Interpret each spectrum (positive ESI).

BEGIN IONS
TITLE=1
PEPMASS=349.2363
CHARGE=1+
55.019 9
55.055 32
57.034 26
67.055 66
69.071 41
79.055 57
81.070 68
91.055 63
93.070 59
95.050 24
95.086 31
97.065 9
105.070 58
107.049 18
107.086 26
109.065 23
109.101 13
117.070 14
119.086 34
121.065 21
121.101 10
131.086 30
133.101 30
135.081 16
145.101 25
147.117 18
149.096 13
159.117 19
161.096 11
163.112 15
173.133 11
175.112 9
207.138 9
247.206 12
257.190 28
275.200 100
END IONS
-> Ion formula C21H33O4+; adduct and structure open. Estimated probability 1.00. Retention time: 872 s.
Structure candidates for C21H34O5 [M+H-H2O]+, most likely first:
  CCC=CCC1C(=O)C=CC1CCCCCCCC(=O)OCC(O)CO, p=21%
  other, p=79%
Fragment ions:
  55.019 = C3H3O+
  55.055 = C4H7+
  57.034 = C3H5O+
  67.055 = C5H7+
  69.071 = C5H9+
  79.055 = C6H7+
  81.070 = C6H9+
  91.055 = C7H7+
  93.070 = C7H9+
  95.050 = C6H7O+
  95.086 = C7H11+
  97.065 = C6H9O+
  105.070 = C8H9+
  107.049 = C7H7O+
  107.086 = C8H11+
  109.065 = C7H9O+
  109.101 = C8H13+
  117.070 = C9H9+
  119.086 = C9H11+
  121.065 = C8H9O+
  121.101 = C9H13+
  131.086 = C10H11+
  133.101 = C10H13+
  135.081 = C9H11O+
  145.101 = C11H13+
  147.117 = C11H15+
  149.096 = C10H13O+
  159.117 = C12H15+
  161.096 = C11H13O+
  163.112 = C11H15O+
  173.133 = C13H17+
  175.112 = C12H15O+
  207.138 = C13H19O2+
  247.206 = C17H27O+
  275.200 = C18H27O2+ (C3H6O2 lost)

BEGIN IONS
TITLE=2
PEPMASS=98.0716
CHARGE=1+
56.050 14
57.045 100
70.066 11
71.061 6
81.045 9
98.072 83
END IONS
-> Ion formula C4H8N3+; adduct and structure open. Estimated probability 0.99. Retention time: 866 s.
Fragment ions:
  56.050 = C3H6N+ (CH2N2 lost)
  57.045 = C2H5N2+ (C2H3N lost)
  71.061 = C3H7N2+ (HCN lost)
  81.045 = C4H5N2+ (NH3 lost)
  98.072 = C4H8N3+ precursor

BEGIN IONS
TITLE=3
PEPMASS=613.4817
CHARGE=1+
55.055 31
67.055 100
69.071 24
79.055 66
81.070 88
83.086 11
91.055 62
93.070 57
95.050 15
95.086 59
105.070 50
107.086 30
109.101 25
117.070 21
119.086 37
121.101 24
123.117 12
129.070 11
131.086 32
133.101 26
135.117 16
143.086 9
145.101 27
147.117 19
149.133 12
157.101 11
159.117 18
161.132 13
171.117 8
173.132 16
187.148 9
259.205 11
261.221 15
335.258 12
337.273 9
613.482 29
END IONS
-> Ion C39H65O5+, likely [M+H]+ of C39H64O5; structure open. Likely class: Glycerolipids. Estimated probability 0.98. Retention time: 848 s.
Fragment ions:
  55.055 = C4H7+
  67.055 = C5H7+
  69.071 = C5H9+
  79.055 = C6H7+
  81.070 = C6H9+
  83.086 = C6H11+
  91.055 = C7H7+
  93.070 = C7H9+
  95.050 = C6H7O+
  95.086 = C7H11+
  105.070 = C8H9+
  107.086 = C8H11+
  109.101 = C8H13+
  117.070 = C9H9+
  119.086 = C9H11+
  121.101 = C9H13+
  123.117 = C9H15+
  129.070 = C10H9+
  131.086 = C10H11+
  133.101 = C10H13+
  135.117 = C10H15+
  143.086 = C11H11+
  145.101 = C11H13+
  147.117 = C11H15+
  149.133 = C11H17+
  157.101 = C12H13+
  159.117 = C12H15+
  161.132 = C12H17+
  171.117 = C13H15+
  173.132 = C13H17+
  187.148 = C14H19+
  613.482 = C39H65O5+ precursor

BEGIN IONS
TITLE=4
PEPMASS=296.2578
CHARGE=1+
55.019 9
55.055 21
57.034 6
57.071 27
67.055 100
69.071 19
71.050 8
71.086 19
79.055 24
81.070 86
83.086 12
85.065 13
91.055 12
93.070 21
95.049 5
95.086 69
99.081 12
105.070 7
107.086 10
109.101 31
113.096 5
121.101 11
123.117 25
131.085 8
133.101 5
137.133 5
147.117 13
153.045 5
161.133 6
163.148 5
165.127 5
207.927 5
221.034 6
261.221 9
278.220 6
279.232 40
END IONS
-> Ion formula C18H34NO2+; adduct and structure open. Estimated probability 1.00. Retention time: 866 s.
Fragment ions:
  55.019 = C3H3O+
  55.055 = C4H7+
  57.034 = C3H5O+
  57.071 = C4H9+
  67.055 = C5H7+
  69.071 = C5H9+
  71.050 = C4H7O+
  71.086 = C5H11+
  79.055 = C6H7+
  81.070 = C6H9+
  83.086 = C6H11+
  85.065 = C5H9O+
  91.055 = C7H7+
  93.070 = C7H9+
  95.049 = C6H7O+
  95.086 = C7H11+
  99.081 = C6H11O+
  105.070 = C8H9+
  107.086 = C8H11+
  109.101 = C8H13+
  113.096 = C7H13O+
  121.101 = C9H13+
  123.117 = C9H15+
  131.085 = C10H11+
  133.101 = C10H13+
  137.133 = C10H17+
  147.117 = C11H15+
  161.133 = C12H17+
  163.148 = C12H19+
  165.127 = C11H17O+
  261.221 = C18H29O+ (H2O + NH3 lost)
  279.232 = C18H31O2+ (NH3 lost)

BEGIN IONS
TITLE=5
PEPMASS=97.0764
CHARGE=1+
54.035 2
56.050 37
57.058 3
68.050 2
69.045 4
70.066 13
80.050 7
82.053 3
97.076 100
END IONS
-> Ion formula C5H9N2+; adduct and structure open. Estimated probability 1.00. Retention time: 847 s.
Fragment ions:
  54.035 = C3H4N+ (C2H5N lost)
  56.050 = C3H6N+ (C2H3N lost)
  68.050 = C4H6N+ (CH3N lost)
  69.045 = C3H5N2+ (C2H4 lost)
  70.066 = C4H8N+ (HCN lost)
  80.050 = C5H6N+ (NH3 lost)
  97.076 = C5H9N2+ precursor

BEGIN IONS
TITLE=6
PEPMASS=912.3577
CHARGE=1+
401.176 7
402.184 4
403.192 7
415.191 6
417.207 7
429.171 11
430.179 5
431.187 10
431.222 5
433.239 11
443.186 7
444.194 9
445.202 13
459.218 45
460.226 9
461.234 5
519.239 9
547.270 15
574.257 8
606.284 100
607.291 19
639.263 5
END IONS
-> Unknown. Retention time: 843 s.

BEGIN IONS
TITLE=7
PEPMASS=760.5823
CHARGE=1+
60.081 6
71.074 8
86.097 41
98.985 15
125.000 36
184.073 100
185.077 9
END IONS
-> Fragments are those of a phosphatidylcholine. Mass fits PC 34:1, C42H82NO8P, as [M+H]+. Sum composition; the individual chains are not resolved. Retention time: 846 s.
Fragment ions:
  60.081 = C3H10N+
  86.097 = C5H12N+
  98.985 = H4O4P+
  125.000 = C2H6O4P+
  184.073 = C5H15NO4P+

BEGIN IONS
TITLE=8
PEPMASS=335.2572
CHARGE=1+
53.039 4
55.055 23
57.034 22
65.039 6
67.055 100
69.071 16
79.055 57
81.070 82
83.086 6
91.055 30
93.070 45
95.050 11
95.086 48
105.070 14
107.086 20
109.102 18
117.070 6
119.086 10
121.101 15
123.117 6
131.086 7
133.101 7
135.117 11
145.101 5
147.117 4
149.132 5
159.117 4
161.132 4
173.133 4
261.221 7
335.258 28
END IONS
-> Ion formula C21H35O3+; adduct and structure open. Estimated probability 1.00. Retention time: 863 s.
Fragment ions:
  53.039 = C4H5+
  55.055 = C4H7+
  57.034 = C3H5O+
  65.039 = C5H5+
  67.055 = C5H7+
  69.071 = C5H9+
  79.055 = C6H7+
  81.070 = C6H9+
  83.086 = C6H11+
  91.055 = C7H7+
  93.070 = C7H9+
  95.050 = C6H7O+
  95.086 = C7H11+
  105.070 = C8H9+
  107.086 = C8H11+
  109.102 = C8H13+
  117.070 = C9H9+
  119.086 = C9H11+
  121.101 = C9H13+
  123.117 = C9H15+
  131.086 = C10H11+
  133.101 = C10H13+
  135.117 = C10H15+
  145.101 = C11H13+
  147.117 = C11H15+
  149.132 = C11H17+
  159.117 = C12H15+
  161.132 = C12H17+
  173.133 = C13H17+
  261.221 = C18H29O+ (C3H6O2 lost)
  335.258 = C21H35O3+ precursor

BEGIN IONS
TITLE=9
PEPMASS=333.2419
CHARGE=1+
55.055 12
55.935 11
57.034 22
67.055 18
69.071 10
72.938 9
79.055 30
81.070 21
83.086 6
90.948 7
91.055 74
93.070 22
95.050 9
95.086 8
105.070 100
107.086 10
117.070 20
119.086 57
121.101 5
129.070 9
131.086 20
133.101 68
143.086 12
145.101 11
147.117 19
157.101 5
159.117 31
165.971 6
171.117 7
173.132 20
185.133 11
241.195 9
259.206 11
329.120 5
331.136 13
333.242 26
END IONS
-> Ion formula C21H33O3+; adduct and structure open. Estimated probability 0.99. Retention time: 868 s.
Fragment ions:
  55.055 = C4H7+
  57.034 = C3H5O+
  67.055 = C5H7+
  69.071 = C5H9+
  79.055 = C6H7+
  81.070 = C6H9+
  83.086 = C6H11+
  91.055 = C7H7+
  93.070 = C7H9+
  95.050 = C6H7O+
  95.086 = C7H11+
  105.070 = C8H9+
  107.086 = C8H11+
  117.070 = C9H9+
  119.086 = C9H11+
  121.101 = C9H13+
  129.070 = C10H9+
  131.086 = C10H11+
  133.101 = C10H13+
  143.086 = C11H11+
  145.101 = C11H13+
  147.117 = C11H15+
  157.101 = C12H13+
  159.117 = C12H15+
  171.117 = C13H15+
  173.132 = C13H17+
  185.133 = C14H17+
  241.195 = C18H25+ (C3H8O3 lost)
  259.206 = C18H27O+ (C3H6O2 lost)
  333.242 = C21H33O3+ precursor

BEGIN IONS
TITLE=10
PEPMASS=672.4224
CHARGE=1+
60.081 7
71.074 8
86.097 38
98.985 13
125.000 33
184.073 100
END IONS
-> Ion formula C35H63NO9P+; adduct and structure open. Estimated probability 0.96. Retention time: 843 s.
Fragment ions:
  60.081 = C3H10N+
  86.097 = C5H12N+
  98.985 = H4O4P+
  125.000 = C2H6O4P+
  184.073 = C5H15NO4P+

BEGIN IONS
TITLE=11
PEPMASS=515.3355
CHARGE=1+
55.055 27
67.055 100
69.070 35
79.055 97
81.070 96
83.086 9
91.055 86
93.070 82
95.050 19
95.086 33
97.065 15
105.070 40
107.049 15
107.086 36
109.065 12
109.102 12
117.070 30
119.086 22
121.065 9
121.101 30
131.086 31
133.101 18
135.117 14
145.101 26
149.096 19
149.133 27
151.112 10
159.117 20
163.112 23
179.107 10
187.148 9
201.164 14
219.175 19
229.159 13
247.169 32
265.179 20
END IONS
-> Best ion formula, uncertain: C31H47O6+. Estimated probability 0.77. Retention time: 845 s.
Fragment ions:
  55.055 = C4H7+
  67.055 = C5H7+
  69.070 = C5H9+
  79.055 = C6H7+
  81.070 = C6H9+
  83.086 = C6H11+
  91.055 = C7H7+
  93.070 = C7H9+
  95.050 = C6H7O+
  95.086 = C7H11+
  97.065 = C6H9O+
  105.070 = C8H9+
  107.049 = C7H7O+
  107.086 = C8H11+
  109.065 = C7H9O+
  109.102 = C8H13+
  117.070 = C9H9+
  119.086 = C9H11+
  121.065 = C8H9O+
  121.101 = C9H13+
  131.086 = C10H11+
  133.101 = C10H13+
  135.117 = C10H15+
  145.101 = C11H13+
  149.096 = C10H13O+
  149.133 = C11H17+
  151.112 = C10H15O+
  159.117 = C12H15+
  163.112 = C11H15O+
  179.107 = C11H15O2+
  187.148 = C14H19+
  201.164 = C15H21+
  219.175 = C15H23O+
  229.159 = C16H21O+

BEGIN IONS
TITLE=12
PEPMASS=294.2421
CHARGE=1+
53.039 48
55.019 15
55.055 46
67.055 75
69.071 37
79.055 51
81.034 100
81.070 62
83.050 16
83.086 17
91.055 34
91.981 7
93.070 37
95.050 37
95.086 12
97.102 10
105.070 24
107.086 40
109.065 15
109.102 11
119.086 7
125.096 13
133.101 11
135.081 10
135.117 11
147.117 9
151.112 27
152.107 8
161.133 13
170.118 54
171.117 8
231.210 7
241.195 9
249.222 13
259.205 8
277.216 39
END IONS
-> Ion formula C18H32NO2+; adduct and structure open. Estimated probability 1.00. Retention time: 867 s.
Fragment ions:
  53.039 = C4H5+
  55.019 = C3H3O+
  55.055 = C4H7+
  67.055 = C5H7+
  69.071 = C5H9+
  79.055 = C6H7+
  81.034 = C5H5O+
  81.070 = C6H9+
  83.050 = C5H7O+
  83.086 = C6H11+
  91.055 = C7H7+
  93.070 = C7H9+
  95.050 = C6H7O+
  95.086 = C7H11+
  97.102 = C7H13+
  105.070 = C8H9+
  107.086 = C8H11+
  109.065 = C7H9O+
  109.102 = C8H13+
  119.086 = C9H11+
  125.096 = C8H13O+
  133.101 = C10H13+
  135.081 = C9H11O+
  135.117 = C10H15+
  147.117 = C11H15+
  151.112 = C10H15O+
  152.107 = C9H14NO+
  161.133 = C12H17+
  170.118 = C9H16NO2+
  241.195 = C18H25+ (2 H2O + NH3 lost)
  249.222 = C17H29O+ (CH3NO lost)
  277.216 = C18H29O2+ (NH3 lost)

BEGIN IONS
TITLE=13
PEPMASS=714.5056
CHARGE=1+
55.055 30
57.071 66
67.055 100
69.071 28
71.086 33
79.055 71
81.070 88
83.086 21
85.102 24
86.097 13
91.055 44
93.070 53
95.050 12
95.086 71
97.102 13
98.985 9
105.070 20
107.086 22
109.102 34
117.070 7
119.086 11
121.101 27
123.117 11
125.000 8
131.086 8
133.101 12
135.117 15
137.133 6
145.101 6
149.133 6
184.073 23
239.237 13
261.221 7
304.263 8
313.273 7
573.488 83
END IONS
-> Ion formula C39H73NO8P+; adduct and structure open. Estimated probability 1.00. Retention time: 850 s.
Fragment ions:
  55.055 = C4H7+
  57.071 = C4H9+
  67.055 = C5H7+
  69.071 = C5H9+
  71.086 = C5H11+
  79.055 = C6H7+
  81.070 = C6H9+
  83.086 = C6H11+
  85.102 = C6H13+
  86.097 = C5H12N+
  91.055 = C7H7+
  93.070 = C7H9+
  95.050 = C6H7O+
  95.086 = C7H11+
  97.102 = C7H13+
  98.985 = H4O4P+
  105.070 = C8H9+
  107.086 = C8H11+
  109.102 = C8H13+
  117.070 = C9H9+
  119.086 = C9H11+
  121.101 = C9H13+
  123.117 = C9H15+
  125.000 = C2H6O4P+
  131.086 = C10H11+
  133.101 = C10H13+
  135.117 = C10H15+
  137.133 = C10H17+
  145.101 = C11H13+
  149.133 = C11H17+
  184.073 = C5H15NO4P+
  239.237 = C16H31O+
  304.263 = C20H34NO+
  573.488 = C37H65O4+

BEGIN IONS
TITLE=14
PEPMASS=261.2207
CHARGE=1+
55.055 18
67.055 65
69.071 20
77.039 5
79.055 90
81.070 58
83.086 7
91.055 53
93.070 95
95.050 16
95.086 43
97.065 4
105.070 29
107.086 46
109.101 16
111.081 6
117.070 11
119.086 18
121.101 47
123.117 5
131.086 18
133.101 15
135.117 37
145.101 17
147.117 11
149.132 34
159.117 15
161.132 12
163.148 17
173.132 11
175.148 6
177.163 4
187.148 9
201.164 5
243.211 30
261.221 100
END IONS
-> Ion formula C18H29O+; adduct and structure open. Estimated probability 1.00. Retention time: 845 s.
Fragment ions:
  55.055 = C4H7+
  67.055 = C5H7+
  69.071 = C5H9+
  77.039 = C6H5+
  79.055 = C6H7+
  81.070 = C6H9+
  83.086 = C6H11+
  91.055 = C7H7+
  93.070 = C7H9+
  95.050 = C6H7O+
  95.086 = C7H11+
  97.065 = C6H9O+
  105.070 = C8H9+
  107.086 = C8H11+
  109.101 = C8H13+
  111.081 = C7H11O+
  117.070 = C9H9+
  119.086 = C9H11+
  121.101 = C9H13+
  123.117 = C9H15+
  131.086 = C10H11+
  133.101 = C10H13+
  135.117 = C10H15+
  145.101 = C11H13+
  147.117 = C11H15+
  149.132 = C11H17+
  159.117 = C12H15+
  161.132 = C12H17+
  163.148 = C12H19+ (C6H10O lost)
  173.132 = C13H17+ (C5H12O lost)
  175.148 = C13H19+ (C5H10O lost)
  177.163 = C13H21+ (C5H8O lost)
  187.148 = C14H19+ (C4H10O lost)
  201.164 = C15H21+ (C3H8O lost)
  243.211 = C18H27+ (H2O lost)
  261.221 = C18H29O+ precursor

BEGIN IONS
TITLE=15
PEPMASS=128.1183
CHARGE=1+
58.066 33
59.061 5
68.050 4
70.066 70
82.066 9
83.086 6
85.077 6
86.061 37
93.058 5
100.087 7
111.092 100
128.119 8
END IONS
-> Ion formula C6H14N3+; adduct and structure open. Estimated probability 1.00. Retention time: 857 s.
Structure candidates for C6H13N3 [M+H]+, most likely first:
  3-(3-aminopropylamino)propanenitrile, N#CCCNCCCN, p=10%
  (2-methyl-1,4,5,6-tetrahydropyrimidin-6-yl)methanamine, CC1=NCCC(CN)N1, p=6%
  other, p=84%
Fragment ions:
  58.066 = C3H8N+ (C3H6N2 lost)
  59.061 = C2H7N2+ (C4H7N lost)
  68.050 = C4H6N+ (C2H8N2 lost)
  70.066 = C4H8N+ (C2H6N2 lost)
  82.066 = C5H8N+ (CH6N2 lost)
  85.077 = C4H9N2+ (C2H5N lost)
  100.087 = C4H10N3+ (C2H4 lost)
  111.092 = C6H11N2+ (NH3 lost)
  128.119 = C6H14N3+ precursor

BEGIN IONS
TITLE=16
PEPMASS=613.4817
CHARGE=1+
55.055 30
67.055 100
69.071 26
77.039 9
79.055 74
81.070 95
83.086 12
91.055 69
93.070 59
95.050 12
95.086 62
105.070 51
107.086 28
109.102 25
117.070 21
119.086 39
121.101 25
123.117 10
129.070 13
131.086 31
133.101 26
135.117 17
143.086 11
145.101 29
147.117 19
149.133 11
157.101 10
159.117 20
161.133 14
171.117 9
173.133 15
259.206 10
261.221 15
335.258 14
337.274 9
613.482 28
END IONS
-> Ion C39H65O5+, likely [M+H]+ of C39H64O5; structure open. Likely class: Glycerolipids. Estimated probability 0.98. Retention time: 872 s.
Fragment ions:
  55.055 = C4H7+
  67.055 = C5H7+
  69.071 = C5H9+
  77.039 = C6H5+
  79.055 = C6H7+
  81.070 = C6H9+
  83.086 = C6H11+
  91.055 = C7H7+
  93.070 = C7H9+
  95.050 = C6H7O+
  95.086 = C7H11+
  105.070 = C8H9+
  107.086 = C8H11+
  109.102 = C8H13+
  117.070 = C9H9+
  119.086 = C9H11+
  121.101 = C9H13+
  123.117 = C9H15+
  129.070 = C10H9+
  131.086 = C10H11+
  133.101 = C10H13+
  135.117 = C10H15+
  143.086 = C11H11+
  145.101 = C11H13+
  147.117 = C11H15+
  149.133 = C11H17+
  157.101 = C12H13+
  159.117 = C12H15+
  161.133 = C12H17+
  171.117 = C13H15+
  173.133 = C13H17+
  259.206 = C18H27O+
  261.221 = C18H29O+
  337.274 = C21H37O3+
  613.482 = C39H65O5+ precursor

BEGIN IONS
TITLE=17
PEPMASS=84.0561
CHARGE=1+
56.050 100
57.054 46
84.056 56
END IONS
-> Unknown. Retention time: 868 s.

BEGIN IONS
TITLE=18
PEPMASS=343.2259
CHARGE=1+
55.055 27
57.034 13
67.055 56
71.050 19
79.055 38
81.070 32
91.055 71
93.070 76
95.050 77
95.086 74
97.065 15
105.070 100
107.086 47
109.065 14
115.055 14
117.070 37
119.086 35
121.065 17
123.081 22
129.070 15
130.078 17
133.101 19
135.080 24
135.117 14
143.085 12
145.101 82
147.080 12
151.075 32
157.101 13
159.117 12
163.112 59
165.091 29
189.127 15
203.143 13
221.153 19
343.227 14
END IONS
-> Ion formula C22H31O3+; adduct and structure open. Estimated probability 1.00. Retention time: 842 s.
Fragment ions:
  55.055 = C4H7+
  57.034 = C3H5O+
  67.055 = C5H7+
  71.050 = C4H7O+
  79.055 = C6H7+
  81.070 = C6H9+
  91.055 = C7H7+
  93.070 = C7H9+
  95.050 = C6H7O+
  95.086 = C7H11+
  97.065 = C6H9O+
  105.070 = C8H9+
  107.086 = C8H11+
  109.065 = C7H9O+
  115.055 = C9H7+
  117.070 = C9H9+
  119.086 = C9H11+
  121.065 = C8H9O+
  123.081 = C8H11O+
  129.070 = C10H9+
  130.078 = C10H10+•
  133.101 = C10H13+
  135.080 = C9H11O+
  135.117 = C10H15+
  143.085 = C11H11+
  145.101 = C11H13+
  147.080 = C10H11O+
  151.075 = C9H11O2+
  157.101 = C12H13+
  159.117 = C12H15+
  163.112 = C11H15O+
  165.091 = C10H13O2+
  189.127 = C13H17O+
  203.143 = C14H19O+
  221.153 = C14H21O2+
  343.227 = C22H31O3+ precursor

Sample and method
Organism or sample type: Arabidopsis thaliana
MS platform: Q Exactive
Preparation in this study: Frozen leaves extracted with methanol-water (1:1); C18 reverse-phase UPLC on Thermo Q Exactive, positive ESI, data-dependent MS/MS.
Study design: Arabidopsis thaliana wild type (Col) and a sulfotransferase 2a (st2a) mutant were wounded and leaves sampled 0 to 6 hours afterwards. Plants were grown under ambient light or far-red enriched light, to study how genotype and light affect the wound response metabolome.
Material: leaves
Setting: far-red enriched light
Genotype: wild type (Col)
Time: 6 h after wounding
Extract: methanol-water (1:1)
Treatment: wounding
Method: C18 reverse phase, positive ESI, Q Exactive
Study: Athaliana WT mutant 0-6h positive mode
Repository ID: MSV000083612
